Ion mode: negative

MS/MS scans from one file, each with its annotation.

{"id": "F1", "collision_energy": 27.5, "precursor_mz": 697.2723, "charge_state": "1-", "peaks": [[59.0138, 17, "C2H3O2-"], [61.9883, 5], [71.0138, 16, "C3H3O2-"], [73.0294, 6, "C3H5O2-"], [83.0138, 5, "C4H3O2-"], [85.0294, 9, "C4H5O2-"], [93.0346, 54, "C6H5O-"], [101.0245, 16, "C4H5O3-"], [111.0452, 6, "C6H7O2-"], [113.0244, 5, "C5H5O3-"], [134.0375, 11, "C8H6O2-•"], [137.0244, 33, "C7H5O3-"], [155.0350, 13, "C7H7O4-"], [160.0166, 5], [161.0245, 4, "C9H5O3-"], [173.0455, 83, "C7H9O5-"], [175.0401, 6, "C10H7O3-"], [193.0506, 8, "C10H9O4-"], [347.1711, 50, "C16H27O8-"], [349.0931, 18, "C17H17O8-"], [505.1876, 7], [517.1863, 11, "C30H29O8-"], [521.2238, 100, "C23H37O13-"], [522.2279, 8], [697.2728, 11, "C33H45O16- precursor"]]}
Call: Ion C33H45O16-, likely [M-H]- of C33H46O16; structure open. (p = 0.90)

{"id": "F2", "collision_energy": 27.5, "precursor_mz": 699.1360, "charge_state": "1-", "peaks": [[59.0138, 4, "C2H3O2-"], [61.9883, 5], [93.0346, 6, "C6H5O-"], [117.0347, 27, "C8H5O-"], [133.0295, 14, "C8H5O2-"], [135.0454, 11, "C8H7O2-"], [159.0450, 5, "C10H7O2-"], [161.0244, 35, "C9H5O3-"], [162.0278, 4], [179.0347, 9, "C9H7O4-"], [213.0182, 4], [255.0297, 7], [257.0090, 17], [305.0461, 4], [331.0613, 12, "C20H11O5-"], [374.0429, 8], [375.0508, 81, "C21H11O7-"], [376.0546, 7], [399.0497, 5], [401.0304, 4], [417.0604, 13], [443.0410, 5], [537.0829, 17, "C30H17O10-"], [681.2206, 4], [699.1340, 100, "C36H27O15- precursor"]]}
Call: Ion C36H27O15-, likely [M-H]- of C36H28O15; structure open. Likely class: Flavonoids. (p = 0.95)

{"id": "F3", "collision_energy": 27.5, "precursor_mz": 699.2292, "charge_state": "1-", "peaks": [[109.0294, 5, "C6H5O2-"], [133.0296, 37, "C8H5O2-"], [135.0453, 33, "C8H7O2-"], [136.0165, 6], [151.0402, 7, "C8H7O3-"], [161.0244, 100, "C9H5O3-"], [177.0558, 5, "C10H9O3-"], [179.0349, 22, "C9H7O4-"], [221.0453, 5, "C11H9O5-"], [323.0771, 29, "C15H15O8-"], [327.1235, 6, "C19H19O5-"], [537.1610, 5, "C25H29O13-"], [669.2179, 9], [699.2292, 53, "C35H39O15- precursor"]]}
Call: Ion C35H39O15-, likely [M-H]- of C35H40O15; structure open. (p = 0.95)

{"id": "F4", "collision_energy": 27.5, "precursor_mz": 699.2298, "charge_state": "1-", "peaks": [[71.0138, 4, "C3H3O2-"], [133.0295, 33, "C8H5O2-"], [134.0377, 6], [135.0453, 40, "C8H7O2-"], [146.0373, 7], [149.0243, 8, "C8H5O3-"], [150.0323, 9], [161.0244, 100, "C9H5O3-"], [164.0479, 5], [165.0556, 8, "C9H9O3-"], [173.0457, 5, "C7H9O5-"], [177.0558, 5, "C10H9O3-"], [179.0349, 34, "C9H7O4-"], [221.0451, 4, "C11H9O5-"], [323.0769, 28, "C15H15O8-"], [341.0874, 8], [519.1512, 30, "C25H27O12-"], [699.2285, 43, "C35H39O15- precursor"]]}
Call: Ion C35H39O15-, likely [M-H]- of C35H40O15; structure open. (p = 0.99)

{"id": "F5", "collision_energy": 27.5, "precursor_mz": 699.2873, "charge_state": "1-", "peaks": [[59.0138, 19, "C2H3O2-"], [61.9883, 7], [71.0139, 11, "C3H3O2-"], [89.0244, 8, "C3H5O3-"], [101.0246, 7, "C4H5O3-"], [133.0300, 7, "C8H5O2-"], [135.0453, 11, "C8H7O2-"], [161.0246, 14, "C9H5O3-"], [172.0531, 26, "C11H8O2-•"], [185.0611, 9, "C12H9O2-"], [187.0398, 7, "C11H7O3-"], [191.0570, 7, "C7H11O6-"], [200.0482, 7], [227.0352, 26, "C13H7O4-"], [228.0428, 10, "C13H8O4-•"], [283.1342, 100, "C18H19O3-"], [301.1451, 18, "C18H21O4-"], [309.1498, 14, "C20H21O3-"], [311.1282, 10], [327.1244, 59, "C19H19O5-"], [327.1608, 9, "C20H23O4-"], [329.1387, 7], [345.1346, 16, "C19H21O6-"], [353.1389, 9], [371.1499, 98, "C21H23O6-"], [375.0510, 11, "C21H11O7-"], [655.2605, 65, "C31H43O15- loss of C2H4O"], [699.2881, 68, "C33H47O16- precursor"]]}
Call: Ion formula probably C33H47O16-. (p = 0.82)

{"id": "F6", "collision_energy": 27.5, "precursor_mz": 701.1515, "charge_state": "1-", "peaks": [[59.0138, 6, "C2H3O2-"], [61.9883, 30], [93.0346, 8, "C6H5O-"], [117.0346, 21, "C8H5O-"], [125.0246, 6, "C6H5O3-"], [135.0452, 6, "C8H7O2-"], [151.0037, 7], [159.0448, 8, "C10H7O2-"], [161.0244, 10, "C9H5O3-"], [181.0660, 17, "C13H9O-"], [225.0557, 40, "C14H9O3-"], [249.0558, 10, "C16H9O3-"], [251.0349, 25], [267.0659, 14, "C16H11O4-"], [275.0361, 5], [293.0455, 18, "C17H9O5-"], [319.0247, 6], [387.0871, 32, "C23H15O6-"], [413.0664, 33, "C24H13O7-"], [539.0981, 100, "C30H19O10-"], [540.1019, 8], [701.1465, 14, "C36H29O15- precursor"]]}
Call: Composition C36H29O15-; not identified further. (p = 1.00)

{"id": "F7", "collision_energy": 27.5, "precursor_mz": 701.2662, "charge_state": "1-", "peaks": [[85.0295, 4, "C4H5O2-"], [87.0088, 6, "C3H3O3-"], [93.0346, 22, "C6H5O-"], [119.0503, 8, "C8H7O-"], [163.0403, 7, "C9H7O3-"], [173.0456, 9, "C7H9O5-"], [191.0561, 100, "C7H11O6-"], [337.0929, 35, "C16H17O8-"], [363.1659, 4, "C16H27O9-"]]}
Call: The ion is best explained as C32H45O17-.

{"id": "F8", "collision_energy": 27.5, "precursor_mz": 703.1879, "charge_state": "1-", "peaks": [[67.0189, 19, "C4H3O-"], [68.9982, 26, "C3HO2-"], [95.0503, 100, "C6H7O-"], [101.0244, 47, "C4H5O3-"], [111.0089, 20, "C5H3O3-"], [121.0296, 19, "C7H5O2-"], [123.0450, 5, "C7H7O2-"], [127.0402, 63, "C6H7O3-"], [139.0038, 54], [139.0401, 28, "C7H7O3-"], [165.0557, 11, "C9H9O3-"], [209.0452, 5, "C10H9O5-"], [241.0719, 42, "C11H13O6-"], [284.0325, 28, "C15H8O6-•"], [299.0563, 28, "C16H11O6-"]]}
Call: Ion formula probably C33H35O17-. (p = 0.51)
